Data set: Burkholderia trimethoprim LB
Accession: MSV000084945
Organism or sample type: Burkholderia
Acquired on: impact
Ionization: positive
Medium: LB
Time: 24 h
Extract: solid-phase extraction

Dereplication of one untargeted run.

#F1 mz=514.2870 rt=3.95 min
514.2865 [6] [precursor] 286.1392 [4] 245.1126 [18] [C10H17N2O5+] 230.1566 [11] 229.1539 [100] 217.1332 [4] 187.0706 [5] [C7H11N2O4+] 183.1489 [6] 171.1484 [5] [C9H19N2O+] 159.0758 [8] [C6H11N2O3+] 129.1024 [7] [C6H13N2O+] 120.0806 [7] 116.0701 [4] 110.0715 [6] [C5H8N3+] 86.0963 [6] [C5H12N+] 84.0807 [4] [C5H10N+] 72.0811 [11] [C4H10N+] 70.0653 [34] [C4H8N+]
ID: Ion C23H40N5O8+, likely [M+H]+ of C23H39N5O8; structure open.

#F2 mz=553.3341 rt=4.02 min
553.3326 [81] [precursor] 327.2101 [15] 326.2066 [84] 325.1861 [10] 309.1444 [9] [C15H21N2O5+] 245.1138 [6] 230.1573 [10] 230.1126 [8] [C9H16N3O4+] 229.1539 [100] 212.1028 [23] [C9H14N3O3+] 211.1445 [8] [C11H19N2O2+] 200.1389 [17] [C9H18N3O2+] 184.1077 [9] [C8H14N3O2+] 183.1488 [10] 167.0814 [8] [C8H11N2O2+] 126.0554 [5] [C6H8NO2+] 86.0964 [15] [C5H12N+] 70.0653 [45] [C4H8N+]
ID: Ion C26H45N6O7+, likely [M+H]+ of C26H44N6O7; structure open. Class: Polypeptides.

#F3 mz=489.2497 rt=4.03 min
369.2045 [5] 263.1390 [3] 246.1315 [14] 245.1278 [100] [C14H17N2O2+] 229.1541 [12] 217.1328 [6] [C13H17N2O+] 154.0735 [3] 136.0756 [4] 129.1019 [2] 120.0807 [15] 116.0706 [3] 110.0715 [2] 104.0525 [4] 86.0970 [3] 70.0653 [17] [C4H8N+]
ID: Composition C28H33N4O4+; not identified further. Class: Carboxylic acids and derivatives.

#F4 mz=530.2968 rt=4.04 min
530.2960 [46] [precursor] 376.2220 [6] 302.1493 [10] [C16H20N3O3+] 284.1382 [5] [C16H18N3O2+] 230.1573 [11] 229.1539 [100] 217.1337 [3] 183.1488 [4] 156.0842 [3] 155.0811 [40] [C7H11N2O2+] 128.0895 [4] 127.0862 [54] [C6H11N2O+] 120.0805 [11] 70.0653 [41] [C4H8N+]
ID: Ion C27H40N5O6+, likely [M+H]+ of C27H39N5O6; structure open. Class: Polypeptides.
Ranked candidates for C27H39N5O6 [M+H]+: CCC(C)C(NC(=O)C1CCCN1C(=O)C(Cc1ccccc1)NC(=O)C1CCCN1C(=O)CN)C(=O)O (0.49); CC(C)CC(NC(=O)C1CCCN1C(=O)C(Cc1ccccc1)NC(=O)C1CCCN1C(=O)CN)C(=O)O (0.21); something else (0.30)

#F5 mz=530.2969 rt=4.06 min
530.2960 [45] [precursor] 399.2021 [2] 376.2217 [6] 302.1490 [11] [C16H20N3O3+] 284.1393 [5] [C16H18N3O2+] 230.1573 [11] 229.1542 [100] 217.1335 [3] 183.1492 [4] 156.0840 [3] 155.0814 [41] [C7H11N2O2+] 128.0898 [4] 127.0866 [54] [C6H11N2O+] 120.0810 [11] 70.0655 [42] [C4H8N+]
ID: Ion C27H40N5O6+, likely [M+H]+ of C27H39N5O6; structure open. Class: Polypeptides.
Ranked candidates for C27H39N5O6 [M+H]+: CCC(C)C(NC(=O)C1CCCN1C(=O)C(Cc1ccccc1)NC(=O)C1CCCN1C(=O)CN)C(=O)O (0.49); CC(C)CC(NC(=O)C1CCCN1C(=O)C(Cc1ccccc1)NC(=O)C1CCCN1C(=O)CN)C(=O)O (0.21); something else (0.30)

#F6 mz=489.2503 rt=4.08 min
369.2052 [3] 246.1313 [14] 245.1280 [100] [C14H17N2O2+] 229.1543 [6] 217.1333 [6] [C13H17N2O+] 154.0735 [3] 136.0760 [2] 129.1019 [2] 120.0809 [17] 116.0709 [3] 104.0528 [3] 86.0966 [3] 70.0654 [15] [C4H8N+]
ID: Composition C28H33N4O4+; not identified further. Class: Carboxylic acids and derivatives.

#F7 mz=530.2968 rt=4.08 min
530.2962 [45] [precursor] 399.2027 [2] 376.2222 [6] 302.1493 [10] [C16H20N3O3+] 284.1393 [5] [C16H18N3O2+] 230.1575 [11] 229.1542 [100] 217.1331 [3] 183.1489 [4] 156.0849 [3] 155.0813 [41] [C7H11N2O2+] 128.0894 [3] 127.0864 [53] [C6H11N2O+] 120.0808 [11] 70.0653 [42] [C4H8N+]
ID: Ion C27H40N5O6+, likely [M+H]+ of C27H39N5O6; structure open. Class: Polypeptides.
Ranked candidates for C27H39N5O6 [M+H]+: CCC(C)C(NC(=O)C1CCCN1C(=O)C(Cc1ccccc1)NC(=O)C1CCCN1C(=O)CN)C(=O)O (0.49); CC(C)CC(NC(=O)C1CCCN1C(=O)C(Cc1ccccc1)NC(=O)C1CCCN1C(=O)CN)C(=O)O (0.21); something else (0.30)

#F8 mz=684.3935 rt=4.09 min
684.3918 [55] [precursor] 456.2892 [6] 455.2860 [21] 356.2175 [11] 329.1815 [4] 244.1367 [12] 243.1336 [96] 231.1162 [10] 230.1132 [100] 229.1541 [11] 215.1387 [27] [C10H19N2O3+] 213.0870 [8] 197.1030 [5] 185.1647 [4] 169.1082 [4] 133.0607 [5] [C4H9N2O3+] 86.0967 [19] [C5H12N+] 70.0655 [13] [C4H8N+]
ID: Ion C31H54N7O10+, likely [M+H]+ of C31H53N7O10; structure open. Class: Carboxylic acids and derivatives.

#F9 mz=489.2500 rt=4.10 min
246.1316 [14] 245.1281 [100] [C14H17N2O2+] 229.1543 [3] 217.1338 [5] [C13H17N2O+] 154.0736 [2] 120.0808 [13] 70.0654 [9] [C4H8N+]
ID: Composition C28H33N4O4+; not identified further. Class: Carboxylic acids and derivatives.

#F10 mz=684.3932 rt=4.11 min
684.3909 [47] [precursor] 573.3140 [7] [C26H45N4O10+ loss of C5H9N3] 455.2850 [19] 413.2290 [9] 356.2171 [12] 244.1362 [13] 243.1333 [100] 231.1159 [10] 230.1127 [94] [C9H16N3O4+] 229.1541 [23] 215.1384 [30] [C10H19N2O3+] 213.0863 [9] [C9H13N2O4+] 197.1027 [11] 169.1081 [8] [C7H13N4O+] 133.0605 [5] [C4H9N2O3+] 112.0869 [5] [C5H10N3+] 86.0966 [24] [C5H12N+] 70.0653 [19] [C4H8N+]
ID: Ion C31H54N7O10+, likely [M+H]+ of C31H53N7O10; structure open. Class: Carboxylic acids and derivatives.

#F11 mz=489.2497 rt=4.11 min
246.1311 [15] 245.1276 [100] [C14H17N2O2+] 217.1329 [5] [C13H17N2O+] 154.0733 [3] 120.0806 [13] 70.0653 [9] [C4H8N+]
ID: Composition C28H33N4O4+; not identified further. Class: Carboxylic acids and derivatives.

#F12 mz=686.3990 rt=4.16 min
686.3977 [100] 684.3909 [4] 669.3716 [6] [C33H49N8O7+ loss of NH3] 573.3144 [9] 556.2875 [4] 441.2250 [4] 430.2552 [4] 413.2292 [11] 243.1338 [6] 230.1131 [7] 229.1540 [27] 217.1331 [4] [C13H17N2O+] 197.1028 [12] 169.1080 [10] [C7H13N4O+] 157.1082 [6] [C6H13N4O+] 155.0814 [5] [C7H11N2O2+] 112.0870 [6] [C5H10N3+] 70.0654 [7] [C4H8N+]
ID: Ion C33H52N9O7+, likely [M+H]+ of C33H51N9O7; structure open. Class: Polypeptides.
Ranked candidates for C33H51N9O7 [M+H]+: CCC(C)C(NC(=O)C1CCCN1C(=O)C(Cc1ccccc1)NC(=O)C1CCCN1C(=O)CNC(=O)C(N)CCCNC(=N)N)C(=O)O (0.59); something else (0.41)

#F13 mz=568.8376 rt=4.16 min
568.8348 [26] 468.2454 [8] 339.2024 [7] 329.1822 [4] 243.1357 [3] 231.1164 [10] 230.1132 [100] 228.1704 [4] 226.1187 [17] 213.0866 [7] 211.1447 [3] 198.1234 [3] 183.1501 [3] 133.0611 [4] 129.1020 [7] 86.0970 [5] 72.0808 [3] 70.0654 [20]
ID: Not annotated.

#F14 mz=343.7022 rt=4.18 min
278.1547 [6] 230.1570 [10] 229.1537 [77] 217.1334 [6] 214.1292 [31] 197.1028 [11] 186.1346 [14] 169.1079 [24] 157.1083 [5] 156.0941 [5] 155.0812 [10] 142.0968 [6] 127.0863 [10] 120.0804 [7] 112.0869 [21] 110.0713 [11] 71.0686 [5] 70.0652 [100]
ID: Unassigned.

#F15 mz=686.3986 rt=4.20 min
686.3966 [100] 669.3702 [6] [C33H49N8O7+ loss of NH3] 574.3159 [3] 573.3128 [9] [C27H41N8O6+ loss of C6H11NO] 556.2863 [5] [C27H38N7O6+ loss of C6H14N2O] 441.2230 [4] 430.2543 [4] 413.2280 [11] 230.1565 [3] 229.1535 [26] 217.1330 [3] [C13H17N2O+] 214.1288 [3] [C8H16N5O2+] 197.1024 [13] 169.1077 [9] [C7H13N4O+] 157.1076 [6] [C6H13N4O+] 155.0809 [5] [C7H11N2O2+] 112.0867 [7] [C5H10N3+] 70.0651 [7] [C4H8N+]
ID: Ion C33H52N9O7+, likely [M+H]+ of C33H51N9O7; structure open. Class: Polypeptides.
Ranked candidates for C33H51N9O7 [M+H]+: CCC(C)C(NC(=O)C1CCCN1C(=O)C(Cc1ccccc1)NC(=O)C1CCCN1C(=O)CNC(=O)C(N)CCCNC(=N)N)C(=O)O (0.60); something else (0.40)

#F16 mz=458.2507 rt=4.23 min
458.2498 [100] [precursor] 430.2557 [23] [C21H32N7O3+ loss of CO] 245.1277 [35] [C14H17N2O2+] 229.1540 [9] 217.1321 [13] 197.1030 [14] [C8H13N4O2+] 169.1080 [28] [C7H13N4O+] 157.1087 [9] [C6H13N4O+] 155.0818 [18] [C7H11N2O2+] 136.0758 [32] [C8H10NO+] 129.1021 [14] [C6H13N2O+] 127.0870 [11] [C6H11N2O+] 120.0807 [16] 116.0704 [20] [C5H10NO2+] 112.0871 [21] [C5H10N3+] 110.0713 [21] [C5H8N3+] 86.0965 [17] [C5H12N+] 70.0654 [57] [C4H8N+]
ID: Ion C22H32N7O4+, likely [M+H]+ of C22H31N7O4; structure open. Class: Carboxylic acids and derivatives.
Ranked candidates for C22H31N7O4 [M+H]+: N=C(N)NCCCC1NC(=O)C(Cc2ccccc2)NC(=O)C2CCCN2C(=O)CNC1=O (in silico) (0.07); N=C(N)NCCCC1NC(=O)CNC(=O)C(Cc2ccccc2)NC(=O)C2CCCN2C1=O (in silico) (0.03); something else (0.90)

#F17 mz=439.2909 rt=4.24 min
439.2902 [100] [precursor] 326.2069 [11] [C16H28N3O4+ loss of C6H11NO] 325.2300 [4] 324.2277 [31] [C17H30N3O3+ loss of C5H9NO2] 230.1572 [6] 229.1540 [57] 213.1603 [3] [C11H21N2O2+] 212.1453 [4] 211.1436 [46] [C11H19N2O2+] 184.1518 [5] 183.1487 [63] 126.0549 [5] [C6H8NO2+] 116.0705 [29] [C5H10NO2+] 110.0709 [5] [C5H8N3+] 104.0534 [3] 98.0601 [6] [C5H8NO+] 86.0965 [34] [C5H12N+] 70.0653 [69] [C4H8N+]
ID: Ion C22H39N4O5+, likely [M+H]+ of C22H38N4O5; structure open. Class: Polypeptides.
Ranked candidates for C22H38N4O5 [M+H]+: CC(C)CC(N)C(=O)N1CCCC1C(=O)N1CCCC1C(=O)NC(CC(C)C)C(=O)O (0.04); CCC(C)C(NC(=O)C1CCCN1C(=O)C1CCCN1C(=O)C(N)CC(C)C)C(=O)O (in silico) (0.04); CCC(C)C(N)C(=O)N1CCCC1C(=O)N1CCCC1C(=O)NC(C(=O)O)C(C)CC (in silico) (0.03); CCC(C)C(N)C(=O)N1CCCC1C(=O)N1CCCC1C(=O)NC(CC(C)C)C(=O)O (in silico) (0.03); something else (0.86)

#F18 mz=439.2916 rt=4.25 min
439.2899 [100] [precursor] 326.2061 [10] [C16H28N3O4+ loss of C6H11NO] 325.2291 [6] 324.2274 [34] [C17H30N3O3+ loss of C5H9NO2] 230.1565 [3] 229.1539 [43] 213.1589 [3] [C11H21N2O2+] 212.1458 [6] 211.1437 [41] [C11H19N2O2+] 184.1518 [6] 183.1483 [65] 126.0555 [4] [C6H8NO2+] 116.0702 [27] [C5H10NO2+] 110.0709 [5] [C5H8N3+] 104.0527 [4] 98.0601 [7] [C5H8NO+] 86.0964 [32] [C5H12N+] 70.0652 [61] [C4H8N+]
ID: Ion C22H39N4O5+, likely [M+H]+ of C22H38N4O5; structure open. Class: Polypeptides.
Ranked candidates for C22H38N4O5 [M+H]+: CC(C)CC(N)C(=O)N1CCCC1C(=O)N1CCCC1C(=O)NC(CC(C)C)C(=O)O (0.04); CCC(C)C(NC(=O)C1CCCN1C(=O)C1CCCN1C(=O)C(N)CC(C)C)C(=O)O (in silico) (0.04); CCC(C)C(N)C(=O)N1CCCC1C(=O)N1CCCC1C(=O)NC(C(=O)O)C(C)CC (in silico) (0.03); CCC(C)C(N)C(=O)N1CCCC1C(=O)N1CCCC1C(=O)NC(CC(C)C)C(=O)O (in silico) (0.03); something else (0.86)

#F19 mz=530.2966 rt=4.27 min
530.2961 [52] [precursor] 399.2025 [3] 376.2230 [8] [C20H30N3O4+ loss of C7H10N2O2] 302.1490 [10] [C16H20N3O3+] 284.1391 [4] [C16H18N3O2+] 230.1576 [11] 229.1540 [100] 217.1332 [3] 183.1489 [4] 156.0838 [3] 155.0812 [35] [C7H11N2O2+] 128.0898 [3] 127.0864 [48] [C6H11N2O+] 120.0807 [9] 70.0653 [36] [C4H8N+]
ID: Ion C27H40N5O6+, likely [M+H]+ of C27H39N5O6; structure open. Class: Polypeptides.
Ranked candidates for C27H39N5O6 [M+H]+: CCC(C)C(NC(=O)C1CCCN1C(=O)C(Cc1ccccc1)NC(=O)C1CCCN1C(=O)CN)C(=O)O (0.49); CC(C)CC(NC(=O)C1CCCN1C(=O)C(Cc1ccccc1)NC(=O)C1CCCN1C(=O)CN)C(=O)O (0.21); something else (0.30)

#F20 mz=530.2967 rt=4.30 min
530.2959 [52] [precursor] 399.2015 [3] 376.2219 [7] 302.1488 [10] 284.1387 [4] [C16H18N3O2+] 230.1572 [11] 229.1538 [100] 217.1333 [3] 183.1484 [4] 156.0842 [3] 155.0811 [36] [C7H11N2O2+] 128.0896 [3] 127.0863 [47] [C6H11N2O+] 120.0807 [10] 70.0653 [36] [C4H8N+]
ID: Ion C27H40N5O6+, likely [M+H]+ of C27H39N5O6; structure open. Class: Polypeptides.
Ranked candidates for C27H39N5O6 [M+H]+: CCC(C)C(NC(=O)C1CCCN1C(=O)C(Cc1ccccc1)NC(=O)C1CCCN1C(=O)CN)C(=O)O (0.49); CC(C)CC(NC(=O)C1CCCN1C(=O)C(Cc1ccccc1)NC(=O)C1CCCN1C(=O)CN)C(=O)O (0.21); something else (0.30)
